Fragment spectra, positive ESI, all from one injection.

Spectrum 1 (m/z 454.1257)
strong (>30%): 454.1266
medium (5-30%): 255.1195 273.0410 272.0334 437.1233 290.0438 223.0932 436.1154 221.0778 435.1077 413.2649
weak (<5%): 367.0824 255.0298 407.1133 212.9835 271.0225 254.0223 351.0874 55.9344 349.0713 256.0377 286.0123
Level 4: C20H17FN7O5+. Elutes at 1.3 min.
Annotated peaks: 223.0932: C8H11N6O2+; 349.0713: C18H10FN4O3+ (loss of C2H7N3O2); 351.0874: C18H12FN4O3+ (loss of C2H5N3O2); 367.0824: C18H12FN4O4+ (loss of C2H5N3O); 407.1133: C19H14FN7O3+•; 435.1077: C20H14FN7O4+•; 436.1154: C20H15FN7O4+ (loss of H2O); 437.1233: C20H16FN7O4+•; 454.1266: precursor

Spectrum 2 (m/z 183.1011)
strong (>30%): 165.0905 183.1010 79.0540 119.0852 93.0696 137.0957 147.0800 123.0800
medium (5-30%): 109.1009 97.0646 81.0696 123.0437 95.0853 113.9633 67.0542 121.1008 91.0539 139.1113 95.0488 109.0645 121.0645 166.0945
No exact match. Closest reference: Loliolide, CC1(C)CC(O)CC2(C)OC(=O)C=C12 ([M+H]+ 197.1172), shifted by -14.0157 (-CH2). Formula C10H14O3, [M+H]+. The formula is firmer than the structure. Elutes at 1.6 min.
Annotated peaks: 67.0542: C5H7+ (loss of C5H8O3); 79.0540: C6H7+ (loss of C4H8O3); 81.0696: C6H9+ (loss of C4H6O3); 91.0539: C7H7+ (loss of C3H8O3); 93.0696: C7H9+ (loss of C3H6O3); 95.0488: C6H7O+ (loss of C4H8O2); 95.0853: C7H11+ (loss of C3H4O3); 109.0645: C7H9O+ (loss of C3H6O2); 109.1009: C8H13+ (loss of C2H2O3); 119.0852: C9H11+ (loss of CH2O2 + H2O); 121.0645: C8H9O+ (loss of C2H6O2); 123.0437: C7H7O2+ (loss of C3H8O); 123.0800: C8H11O+ (loss of C2H4O2); 137.0957: C9H13O+ (loss of CH2O2); 147.0800: C10H11O+ (loss of 2 H2O); 165.0905: C10H13O2+ (loss of H2O); 183.1010: precursor

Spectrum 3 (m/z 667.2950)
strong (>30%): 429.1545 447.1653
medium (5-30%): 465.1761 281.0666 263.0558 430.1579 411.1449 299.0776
No annotation. Elutes at 1.8 min.

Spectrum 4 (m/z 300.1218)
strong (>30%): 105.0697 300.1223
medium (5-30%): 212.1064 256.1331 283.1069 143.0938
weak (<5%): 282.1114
Ion C17H18NO4+, likely [M+H]+ of C17H17NO4; structure open. Elutes at 2.6 min.
Annotated peaks: 105.0697: C8H9+ (loss of C9H9NO4); 212.1064: C14H14NO+ (loss of C3H4O3); 256.1331: C16H18NO2+ (loss of CO2); 282.1114: C17H16NO3+ (loss of H2O); 300.1223: precursor

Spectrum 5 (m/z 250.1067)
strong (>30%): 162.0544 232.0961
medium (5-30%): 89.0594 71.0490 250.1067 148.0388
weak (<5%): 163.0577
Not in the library, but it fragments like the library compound (O=C(O)C(NCc1ccc(CO)o1)c1ccccc1) offset by -12.0000 = -C. So [M+H]+ of C13H15NO4. The formula is firmer than the structure. Elutes at 2.9 min.
Annotated peaks: 162.0544: C9H8NO2+ (loss of C4H8O2); 232.0961: C13H14NO3+ (loss of H2O); 250.1067: precursor

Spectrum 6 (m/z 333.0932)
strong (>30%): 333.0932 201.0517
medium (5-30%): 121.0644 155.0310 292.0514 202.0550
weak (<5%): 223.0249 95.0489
Ion C15H18NaO7+, likely [M+Na]+ of C15H18O7; structure open. Elutes at 3.1 min.
Annotated peaks: 95.0489: C6H7O+; 121.0644: C8H9O+; 155.0310: C5H8NaO4+ (loss of C10H10O3); 201.0517: C10H10NaO3+ (loss of C5H8O4); 333.0932: precursor

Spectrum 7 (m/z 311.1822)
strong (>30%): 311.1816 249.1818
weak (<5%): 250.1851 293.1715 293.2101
Ion C15H28NaO5+, likely [M+Na]+ of C15H28O5; structure open. Elutes at 3.5 min.
Structure candidates for C15H28O5 [M+Na]+, most likely first: 3-hydroxypentadecanedioic acid, O=C(O)CCCCCCCCCCCC(O)CC(=O)O, p=18%; none of these, p=82%
Annotated peaks: 249.1818: C14H26NaO2+ (loss of CH2O3); 293.1715: C15H26NaO4+ (loss of H2O); 311.1816: precursor

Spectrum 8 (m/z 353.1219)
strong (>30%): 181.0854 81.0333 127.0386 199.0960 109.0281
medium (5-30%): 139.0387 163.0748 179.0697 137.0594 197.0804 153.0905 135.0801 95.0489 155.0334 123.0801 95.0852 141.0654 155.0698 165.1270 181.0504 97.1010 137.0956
Composition C17H21O8+; not identified further. Elutes at 3.5 min.
Annotated peaks: 81.0333: C5H5O+; 95.0489: C6H7O+; 95.0852: C7H11+; 97.1010: C7H13+; 109.0281: C6H5O2+; 123.0801: C8H11O+; 127.0386: C6H7O3+; 135.0801: C9H11O+; 137.0594: C8H9O2+; 137.0956: C9H13O+; 139.0387: C7H7O3+; 153.0905: C9H13O2+; 155.0334: C7H7O4+ (loss of C10H14O4); 155.0698: C8H11O3+ (loss of C9H10O5); 163.0748: C10H11O2+ (loss of C7H10O6); 165.1270: C11H17O+ (loss of C6H4O7); 179.0697: C10H11O3+ (loss of C7H10O5); 181.0854: C10H13O3+ (loss of C7H8O5); 197.0804: C10H13O4+ (loss of C7H8O4); 199.0960: C10H15O4+ (loss of C7H6O4)

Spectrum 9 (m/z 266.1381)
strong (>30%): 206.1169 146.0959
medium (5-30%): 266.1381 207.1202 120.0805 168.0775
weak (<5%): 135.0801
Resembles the [M+H]+ spectrum of a known compound (CC(Cc1ccccc1)NC(CC(=O)O)C(=O)O, m/z 252.1230); the precursor differs by +CH2. That gives C14H19NO4 ([M+H]+). Treat the relationship as a lead only. Elutes at 3.8 min.
Annotated peaks: 120.0805: C8H10N+ (loss of C6H10O4); 135.0801: C9H11O+ (loss of C5H9NO3); 146.0959: C10H12N+ (loss of C4H8O4); 206.1169: C12H16NO2+ (loss of C2H4O2); 266.1381: precursor

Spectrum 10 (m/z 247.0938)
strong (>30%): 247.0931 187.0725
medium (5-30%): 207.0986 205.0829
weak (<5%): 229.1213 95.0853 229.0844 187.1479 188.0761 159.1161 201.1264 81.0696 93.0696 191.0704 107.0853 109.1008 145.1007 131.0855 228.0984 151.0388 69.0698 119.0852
Ion C12H16NaO4+, likely [M+Na]+ of C12H16O4; structure open. Elutes at 3.8 min.
Annotated peaks: 69.0698: C5H9+ (loss of C7H7NaO4); 81.0696: C6H9+ (loss of C6H7NaO4); 93.0696: C7H9+ (loss of C5H7NaO4); 95.0853: C7H11+ (loss of C5H5NaO4); 107.0853: C8H11+ (loss of C4H5NaO4); 109.1008: C8H13+ (loss of C4H3NaO4); 119.0852: C9H11+ (loss of C3H5NaO4); 131.0855: C10H11+ (loss of C2H5NaO4); 145.1007: C11H13+ (loss of CH3NaO4); 151.0388: C8H7O3+ (loss of C4H9NaO); 187.0725: C10H12NaO2+ (loss of C2H4O2); 191.0704: C11H11O3+ (loss of CH5NaO); 205.0829: C10H14NaO3+ (loss of C2H2O); 247.0931: precursor

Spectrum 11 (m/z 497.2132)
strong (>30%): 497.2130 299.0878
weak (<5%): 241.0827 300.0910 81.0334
Ion C26H34NaO8+, likely [M+Na]+ of C26H34O8; structure open. Elutes at 3.9 min.
Annotated peaks: 81.0334: C5H5O+; 241.0827: C13H14NaO3+; 299.0878: C15H16NaO5+ (loss of C11H18O3); 497.2130: precursor

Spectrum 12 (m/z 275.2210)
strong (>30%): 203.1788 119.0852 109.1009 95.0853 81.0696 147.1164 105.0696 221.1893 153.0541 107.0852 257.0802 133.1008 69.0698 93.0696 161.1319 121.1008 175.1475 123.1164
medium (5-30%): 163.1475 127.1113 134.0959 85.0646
Ion C15H31O4+, likely [M+H]+ of C15H30O4; structure open. Elutes at 4.2 min.
Annotated peaks: 69.0698: C5H9+; 81.0696: C6H9+ (loss of C9H22O4); 85.0646: C5H9O+ (loss of C10H22O3); 93.0696: C7H9+ (loss of C8H22O4); 95.0853: C7H11+ (loss of C8H20O4); 105.0696: C8H9+ (loss of C7H22O4); 107.0852: C8H11+ (loss of C7H20O4); 109.1009: C8H13+ (loss of C7H18O4); 119.0852: C9H11+ (loss of C6H20O4); 123.1164: C9H15+ (loss of C6H16O4); 127.1113: C8H15O+ (loss of C7H16O3); 133.1008: C10H13+ (loss of C5H18O4); 147.1164: C11H15+ (loss of C4H16O4); 161.1319: C12H17+ (loss of C3H14O4); 163.1475: C12H19+ (loss of C3H12O4); 175.1475: C13H19+ (loss of C2H12O4); 203.1788: C15H23+ (loss of H8O4); 221.1893: C15H25O+ (loss of 3 H2O)

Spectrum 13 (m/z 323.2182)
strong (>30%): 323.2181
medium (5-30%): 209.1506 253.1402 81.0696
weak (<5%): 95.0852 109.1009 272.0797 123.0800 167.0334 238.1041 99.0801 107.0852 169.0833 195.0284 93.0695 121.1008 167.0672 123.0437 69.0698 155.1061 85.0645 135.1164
Composition C17H32NaO4+; not identified further. Another ion of the same compound would help confirm this. Elutes at 4.2 min.
Annotated peaks: 69.0698: C5H9+; 81.0696: C6H9+; 85.0645: C5H9O+; 93.0695: C7H9+; 95.0852: C7H11+; 99.0801: C6H11O+; 107.0852: C8H11+; 109.1009: C8H13+; 123.0437: C7H7O2+; 123.0800: C8H11O+; 135.1164: C10H15+ (loss of C7H17NaO4); 155.1061: C9H15O2+ (loss of C8H17NaO2); 167.0672: C7H12NaO3+ (loss of C10H20O); 169.0833: C7H14NaO3+ (loss of C10H18O); 209.1506: C11H22NaO2+ (loss of C6H10O2); 253.1402: C12H22NaO4+ (loss of C5H10); 323.2181: precursor

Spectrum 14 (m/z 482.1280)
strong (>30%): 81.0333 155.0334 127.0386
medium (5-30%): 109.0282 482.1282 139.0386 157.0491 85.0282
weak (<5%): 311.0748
Ion formula probably C21H24NO12+. Elutes at 4.4 min.
Structure candidates for C21H20O12 [M+NH4]+, most likely first: O=C(OC1CC(O)(C(=O)O)CC(OC(=O)c2ccc(O)c(O)c2)C1O)c1ccc(O)c(O)c1, p=10%; O=C(OC1CC(O)(C(=O)O)CC(O)C1OC(=O)c1ccc(O)c(O)c1)c1ccc(O)c(O)c1, p=6%; none of these, p=84%
Annotated peaks: 81.0333: C5H5O+; 85.0282: C4H5O2+; 109.0282: C6H5O2+; 127.0386: C6H7O3+; 139.0386: C7H7O3+; 155.0334: C7H7O4+; 157.0491: C7H9O4+; 311.0748: C14H15O8+ (loss of C7H9NO4); 482.1282: precursor

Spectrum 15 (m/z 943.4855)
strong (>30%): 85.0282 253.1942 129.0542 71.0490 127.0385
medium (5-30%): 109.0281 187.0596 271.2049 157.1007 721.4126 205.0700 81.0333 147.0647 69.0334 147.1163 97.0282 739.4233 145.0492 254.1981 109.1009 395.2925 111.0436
Formula only (level 4): ion C47H75O19+; adduct uncertain. Elutes at 4.8 min.
Annotated peaks: 69.0334: C4H5O+; 71.0490: C4H7O+; 81.0333: C5H5O+; 85.0282: C4H5O2+; 97.0282: C5H5O2+; 109.0281: C6H5O2+; 109.1009: C8H13+; 111.0436: C6H7O2+; 127.0385: C6H7O3+; 129.0542: C6H9O3+; 145.0492: C6H9O4+; 147.0647: C6H11O4+; 147.1163: C11H15+; 157.1007: C12H13+; 187.0596: C8H11O5+; 205.0700: C8H13O6+; 253.1942: C19H25+; 271.2049: C19H27O+; 395.2925: C27H39O2+; 721.4126: C39H61O12+; 739.4233: C39H63O13+

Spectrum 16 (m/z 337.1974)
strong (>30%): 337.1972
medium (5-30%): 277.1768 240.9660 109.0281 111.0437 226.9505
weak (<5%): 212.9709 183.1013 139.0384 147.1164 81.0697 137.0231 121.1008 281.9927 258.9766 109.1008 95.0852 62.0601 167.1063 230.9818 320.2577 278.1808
Ion C17H30NaO5+, likely [M+Na]+ of C17H30O5; structure open. Elutes at 4.9 min.
Annotated peaks: 81.0697: C6H9+; 95.0852: C7H11+; 109.0281: C6H5O2+; 109.1008: C8H13+; 111.0437: C6H7O2+; 137.0231: C7H5O3+; 139.0384: C7H7O3+ (loss of C10H23NaO2); 147.1164: C11H15+ (loss of C6H15NaO5); 167.1063: C10H15O2+ (loss of C7H15NaO3); 183.1013: C10H15O3+ (loss of C7H15NaO2); 277.1768: C15H26NaO3+ (loss of C2H4O2); 337.1972: precursor

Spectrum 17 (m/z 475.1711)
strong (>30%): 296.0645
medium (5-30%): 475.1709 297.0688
Composition C26H28NaO7+; not identified further. Another ion of the same compound would help confirm this. Elutes at 4.9 min.
Annotated peaks: 296.0645: C15H13NaO5+•; 475.1709: precursor

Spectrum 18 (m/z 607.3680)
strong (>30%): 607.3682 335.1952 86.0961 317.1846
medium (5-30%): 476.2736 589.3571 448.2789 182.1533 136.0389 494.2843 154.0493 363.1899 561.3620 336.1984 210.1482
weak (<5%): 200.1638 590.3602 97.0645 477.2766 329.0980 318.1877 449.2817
Ion C31H51N4O8+, likely [M+H]+ of C31H50N4O8; structure open. Elutes at 5.1 min.
Annotated peaks: 86.0961: C5H12N+; 97.0645: C6H9O+; 136.0389: C7H6NO2+; 154.0493: C7H8NO3+; 182.1533: C11H20NO+; 200.1638: C11H22NO2+; 210.1482: C12H20NO2+; 317.1846: C18H25N2O3+; 329.0980: C13H17N2O8+; 335.1952: C18H27N2O4+; 363.1899: C19H27N2O5+; 448.2789: C24H38N3O5+ (loss of C7H13NO3); 476.2736: C25H38N3O6+ (loss of C6H13NO2); 494.2843: C25H40N3O7+ (loss of C6H11NO); 561.3620: C30H49N4O6+ (loss of CH2O2); 589.3571: C31H49N4O7+ (loss of H2O); 607.3682: precursor

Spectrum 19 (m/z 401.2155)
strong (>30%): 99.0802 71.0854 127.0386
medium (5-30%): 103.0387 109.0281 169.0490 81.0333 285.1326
Level 3: related to the [M+H-H2O]+ ion of Acyl-sugar G3:18:0(6,7,5), CCC(C)CCC(=O)OC1C(CO)OC(OC(=O)CC(C)C)C(O)C1OC(=O)CCC(C)C, with -C4H8 (-56.0626 Da). That gives C20H33O8+. The formula is firmer than the structure. Elutes at 5.1 min.
Annotated peaks: 99.0802: C6H11O+; 109.0281: C6H5O2+; 127.0386: C6H7O3+; 169.0490: C8H9O4+; 285.1326: C14H21O6+ (loss of C6H12O2)

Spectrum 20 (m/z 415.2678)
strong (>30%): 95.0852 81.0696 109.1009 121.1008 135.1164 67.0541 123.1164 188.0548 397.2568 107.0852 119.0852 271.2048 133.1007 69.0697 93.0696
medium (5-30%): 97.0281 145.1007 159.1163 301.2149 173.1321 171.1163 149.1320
Ion C22H39O7+, likely [M+H]+ of C22H38O7; structure open. Elutes at 5.4 min.
Annotated peaks: 67.0541: C5H7+; 69.0697: C5H9+; 81.0696: C6H9+; 93.0696: C7H9+; 95.0852: C7H11+; 97.0281: C5H5O2+; 107.0852: C8H11+; 109.1009: C8H13+; 119.0852: C9H11+; 123.1164: C9H15+; 133.1007: C10H13+; 135.1164: C10H15+; 145.1007: C11H13+; 149.1320: C11H17+; 159.1163: C12H15+; 171.1163: C13H15+; 173.1321: C13H17+; 271.2048: C19H27O+ (loss of C3H12O6); 301.2149: C20H29O2+ (loss of C2H10O5); 397.2568: C22H37O6+ (loss of H2O)

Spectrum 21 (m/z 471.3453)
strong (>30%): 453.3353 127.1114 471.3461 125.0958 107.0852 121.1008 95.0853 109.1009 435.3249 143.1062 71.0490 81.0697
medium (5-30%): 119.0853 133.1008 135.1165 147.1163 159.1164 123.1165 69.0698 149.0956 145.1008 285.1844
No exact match. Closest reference: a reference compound, CC(=O)OC(C)(C)C1CCC(C)(C2CCC3(C)C2CCC2C4(C)CCC(=O)C(C)(C)C4CCC23C)O1 ([M+H]+ 501.3938), shifted by -30.0470 (-C2H6). Formula C30H46O4, [M+H]+. Treat the relationship as a lead only. Elutes at 5.5 min.
Annotated peaks: 69.0698: C5H9+; 71.0490: C4H7O+; 81.0697: C6H9+; 95.0853: C7H11+; 107.0852: C8H11+; 109.1009: C8H13+; 119.0853: C9H11+; 123.1165: C9H15+; 125.0958: C8H13O+; 127.1114: C8H15O+; 133.1008: C10H13+; 135.1165: C10H15+; 143.1062: C8H15O2+; 145.1008: C11H13+; 147.1163: C11H15+; 159.1164: C12H15+; 453.3353: C30H45O3+ (loss of H2O); 471.3461: precursor

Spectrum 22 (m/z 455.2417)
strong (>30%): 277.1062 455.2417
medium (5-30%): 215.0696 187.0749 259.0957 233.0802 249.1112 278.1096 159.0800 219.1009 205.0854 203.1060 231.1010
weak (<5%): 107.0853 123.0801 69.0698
Composition C27H35O6+; not identified further. Elutes at 5.9 min.
Annotated peaks: 69.0698: C5H9+; 107.0853: C8H11+; 123.0801: C8H11O+; 159.0800: C11H11O+; 187.0749: C12H11O2+; 203.1060: C13H15O2+; 205.0854: C12H13O3+; 215.0696: C13H11O3+; 219.1009: C13H15O3+; 231.1010: C14H15O3+; 233.0802: C13H13O4+; 249.1112: C14H17O4+; 259.0957: C15H15O4+ (loss of C12H20O2); 277.1062: C15H17O5+ (loss of C12H18O); 455.2417: precursor

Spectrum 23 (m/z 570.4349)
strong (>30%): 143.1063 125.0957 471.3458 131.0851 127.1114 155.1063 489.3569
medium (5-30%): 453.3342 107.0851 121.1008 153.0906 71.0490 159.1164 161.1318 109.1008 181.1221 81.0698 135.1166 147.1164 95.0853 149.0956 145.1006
Ion C32H60NO7+, likely [M+NH4]+ of C32H56O7; structure open. Class: Prenol lipids. Elutes at 6.0 min.
Annotated peaks: 71.0490: C4H7O+; 81.0698: C6H9+; 95.0853: C7H11+; 107.0851: C8H11+; 109.1008: C8H13+; 125.0957: C8H13O+; 127.1114: C8H15O+; 131.0851: C10H11+; 135.1166: C10H15+; 143.1063: C8H15O2+; 145.1006: C11H13+; 147.1164: C11H15+; 149.0956: C10H13O+; 153.0906: C9H13O2+; 155.1063: C9H15O2+; 159.1164: C12H15+; 161.1318: C12H17+; 181.1221: C11H17O2+; 453.3342: C30H45O3+ (loss of C2H15NO4); 471.3458: C30H47O4+ (loss of C2H13NO3); 489.3569: C30H49O5+ (loss of C2H11NO2)

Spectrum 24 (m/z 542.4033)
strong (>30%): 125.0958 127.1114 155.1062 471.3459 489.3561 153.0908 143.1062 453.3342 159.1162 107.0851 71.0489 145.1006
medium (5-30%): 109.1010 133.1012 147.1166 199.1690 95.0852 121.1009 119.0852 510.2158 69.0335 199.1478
Ion C30H56NO7+, likely [M+NH4]+ of C30H52O7; structure open. Elutes at 6.0 min.
Structure candidates for C30H52O7 [M+NH4]+, most likely first: Pseudodehydrothyrsiferol, C=C(CCC(O)C1(C)CCC(C(C)(C)O)O1)C1CCC2OC(C3(C)CCC(C(C)(C)O)O3)CCC2(C)O1, p=21%; CC(CO)C1CCC(C)(C2CCC(C)(C3CCC(C4(C)CCC(C5(C)CCC(C(C)(C)O)O5)O4)O3)O2)O1, p=7%; none of these, p=72%
Annotated peaks: 69.0335: C4H5O+; 71.0489: C4H7O+; 95.0852: C7H11+; 107.0851: C8H11+; 109.1010: C8H13+; 119.0852: C9H11+; 125.0958: C8H13O+; 127.1114: C8H15O+; 133.1012: C10H13+; 143.1062: C8H15O2+; 145.1006: C11H13+; 147.1166: C11H15+; 153.0908: C9H13O2+; 155.1062: C9H15O2+; 159.1162: C12H15+; 199.1478: C15H19+; 199.1690: C12H23O2+; 453.3342: C30H45O3+ (loss of H11NO4); 471.3459: C30H47O4+ (loss of H9NO3); 489.3561: C30H49O5+ (loss of 2 H2O + NH3)

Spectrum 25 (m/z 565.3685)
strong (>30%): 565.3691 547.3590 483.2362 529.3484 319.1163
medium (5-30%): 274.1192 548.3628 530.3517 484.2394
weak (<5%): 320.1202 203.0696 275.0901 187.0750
Composition C30H54NaO8+; not identified further. Another ion of the same compound would help confirm this. Elutes at 6.2 min.
Annotated peaks: 187.0750: C12H11O2+; 203.0696: C12H11O3+; 274.1192: C16H18O4+•; 547.3590: C30H52NaO7+ (loss of H2O); 565.3691: precursor

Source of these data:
Species: Alternaria
MS platform: Q Exactive
Study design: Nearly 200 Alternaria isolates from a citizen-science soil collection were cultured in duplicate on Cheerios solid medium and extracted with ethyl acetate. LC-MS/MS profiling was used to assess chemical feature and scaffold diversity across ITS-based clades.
Extract: ethyl acetate
Method: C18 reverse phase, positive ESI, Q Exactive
Time: 3 weeks
Material: fungal culture extract
Study: Chemical and Genetic Fungal Diversity
